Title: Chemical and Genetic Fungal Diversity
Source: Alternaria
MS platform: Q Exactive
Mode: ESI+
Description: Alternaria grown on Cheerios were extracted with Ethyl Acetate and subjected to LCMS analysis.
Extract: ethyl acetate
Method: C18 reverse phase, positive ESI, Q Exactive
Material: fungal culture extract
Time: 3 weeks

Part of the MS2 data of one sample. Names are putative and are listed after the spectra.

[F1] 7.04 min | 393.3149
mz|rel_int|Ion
393.3145|71.2|C28H41O+ (precursor)
376.3074|10.2|
375.3039|56.0|C28H39+ loss of H2O
291.2103|10.8|C22H27+
267.1740|17.3|C19H23O+
251.1789|21.1|C19H23+
250.1702|11.5|
249.1634|34.6|C19H21+
235.1478|9.8|C18H19+
223.1479|9.0|C17H19+
209.1322|11.1|C16H17+
195.1166|8.4|C15H15+
175.1115|14.1|C12H15O+
157.1010|17.2|C12H13+
125.1323|8.9|C9H17+
109.1011|10.0|C8H13+
95.0854|11.7|C7H11+
83.0854|31.6|C6H11+
81.0698|10.1|C6H9+
69.0699|100.0|C5H9+
57.0701|19.2|C4H9+
55.0545|8.0|C4H7+
[F2] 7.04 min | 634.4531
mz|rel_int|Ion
634.4551|5.8|C33H64NO10+ (precursor)
617.4243|11.9|C33H61O10+ loss of NH3
491.2842|4.3|C24H43O10+
341.2054|11.5|
340.1932|12.5|
339.1898|45.4|
335.2578|6.2|C21H35O3+
291.2314|30.0|C19H31O2+
247.2052|23.7|C17H27O+
209.1169|4.6|C12H17O3+
177.1120|21.1|C8H17O4+
165.0908|13.0|C10H13O2+
147.0802|9.6|C10H11O+
133.0858|63.7|C6H13O3+
131.0702|6.9|C6H11O3+
130.0861|5.1|
121.0646|17.2|C8H9O+
89.0596|100.0|C4H9O2+
87.0440|17.3|C4H7O2+
85.1011|25.4|C6H13+
71.0855|39.3|C5H11+
57.0701|16.7|C4H9+
[F3] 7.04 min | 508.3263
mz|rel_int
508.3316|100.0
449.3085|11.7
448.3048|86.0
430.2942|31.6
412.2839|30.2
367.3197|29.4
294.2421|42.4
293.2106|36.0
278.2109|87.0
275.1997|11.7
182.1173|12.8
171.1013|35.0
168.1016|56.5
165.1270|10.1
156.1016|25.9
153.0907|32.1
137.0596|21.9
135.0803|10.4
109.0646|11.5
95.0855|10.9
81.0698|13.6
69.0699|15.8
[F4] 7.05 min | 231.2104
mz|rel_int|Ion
231.2104|100.0|C17H27+ (precursor)
189.1635|3.7|C14H21+ loss of C3H6
175.1479|10.2|C13H19+ loss of C4H8
161.1323|19.4|C12H17+ loss of C5H10
149.1323|13.4|C11H17+ loss of C6H10
147.1166|23.4|C11H15+ loss of C6H12
135.1167|8.4|C10H15+ loss of C7H12
133.1010|23.5|C10H13+ loss of C7H14
121.1011|9.4|
119.0854|13.0|C9H11+
109.1011|5.8|C8H13+
107.0854|7.1|C8H11+
105.0698|11.3|C8H9+
95.0854|10.1|C7H11+
93.0698|15.0|C7H9+
91.0541|12.5|C7H7+
83.0854|4.2|C6H11+
81.0698|12.2|C6H9+
79.0542|8.3|C6H7+
69.0699|4.9|C5H9+
67.0543|8.4|C5H7+
57.0701|5.1|C4H9+
[F5] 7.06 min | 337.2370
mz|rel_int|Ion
337.2371|15.4|C20H33O4+ (precursor)
319.2262|11.4|C20H31O3+ loss of H2O
296.2578|3.7|
281.9927|4.4|
258.9769|2.8|
240.9665|15.7|
236.1723|8.5|
235.1689|100.0|C15H23O2+
226.9509|6.3|
212.9716|3.4|
166.1589|3.3|
109.1011|3.5|
109.0647|3.9|
107.0854|3.0|
95.0854|7.5|C7H11+
93.0698|2.5|
85.0647|8.8|C5H9O+
83.0854|2.8|
81.0698|7.7|C6H9+
69.0699|3.7|
67.0543|5.0|C5H7+
57.0701|9.7|C4H9+
[F6] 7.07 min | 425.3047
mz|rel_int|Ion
425.3065|100.0|C28H41O3+ (precursor)
407.2951|37.1|C28H39O2+ loss of H2O
283.1689|21.2|C19H23O2+
243.1378|12.7|C16H19O2+
173.0959|39.1|C12H13O+
135.1168|11.6|C10H15+
133.1011|11.1|C10H13+
123.1166|24.0|C9H15+
121.1011|16.3|
119.0853|11.8|C9H11+
109.1011|21.6|C8H13+
107.0854|21.2|C8H11+
99.0804|14.9|C6H11O+
95.0854|50.1|C7H11+
93.0698|14.8|C7H9+
85.0646|12.2|C5H9O+
83.0854|32.5|C6H11+
81.0698|40.1|C6H9+
71.0855|20.7|C5H11+
71.0492|11.6|C4H7O+
69.0699|66.4|C5H9+
57.0701|15.3|C4H9+
[F7] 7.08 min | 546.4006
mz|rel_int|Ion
530.3765|3.4|
529.3726|19.0|C29H53O8+ loss of NH3
403.2320|17.8|C20H35O8+
335.2590|6.3|
291.2315|27.4|C19H31O2+
247.2054|22.5|C17H27O+
209.1169|9.1|C12H17O3+
177.1121|18.8|
165.0909|22.1|C10H13O2+
163.1116|3.8|
149.0961|3.4|
147.0803|9.4|C10H11O+
133.0858|62.5|
130.0862|5.1|
121.0647|31.3|C8H9O+
119.0854|4.5|C9H11+
107.0490|3.4|
89.0596|100.0|
87.0440|10.1|C4H7O2+
85.1011|25.0|C6H13+
71.0855|41.0|C5H11+
57.0701|18.2|C4H9+
[F8] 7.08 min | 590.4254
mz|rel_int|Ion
590.4246|4.2|C31H60NO9+ (precursor)
573.3984|16.0|C31H57O9+ loss of NH3
447.2581|9.0|C22H39O9+
335.2579|6.4|
291.2314|34.5|C19H31O2+
247.2054|22.6|C17H27O+
209.1168|7.0|C12H17O3+
177.1121|21.3|
165.0909|18.1|C10H13O2+
149.0960|5.5|C10H13O+
147.0803|10.3|C10H11O+
133.0858|67.9|
131.0702|5.1|C6H11O3+
130.0862|5.3|
121.0647|22.7|C8H9O+
93.0699|4.3|C7H9+
89.0596|100.0|
87.0440|14.3|C4H7O2+
85.1011|24.6|C6H13+
71.0855|41.7|C5H11+
69.0699|4.5|C5H9+
57.0701|15.7|C4H9+

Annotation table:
F1 (393.3149): Ion formula C28H41O+; adduct and structure open. Confidence 0.97.
F2 (634.4531): Ion formula C33H64NO10+; adduct and structure open. Confidence 1.00.
F3 (508.3263): No confident match or formula.
F4 (231.2104): Ion formula C17H27+; adduct and structure open.
F5 (337.2370): Ion formula C20H33O4+; adduct and structure open. Confidence 0.99.
F6 (425.3047): Ion formula C28H41O3+; adduct and structure open. Confidence 0.99.
F7 (546.4006): Ion formula C29H56NO8+; adduct and structure open. Confidence 1.00.
F8 (590.4254): Ion formula C31H60NO9+; adduct and structure open. Likely class: Phenol ethers. Confidence 1.00.
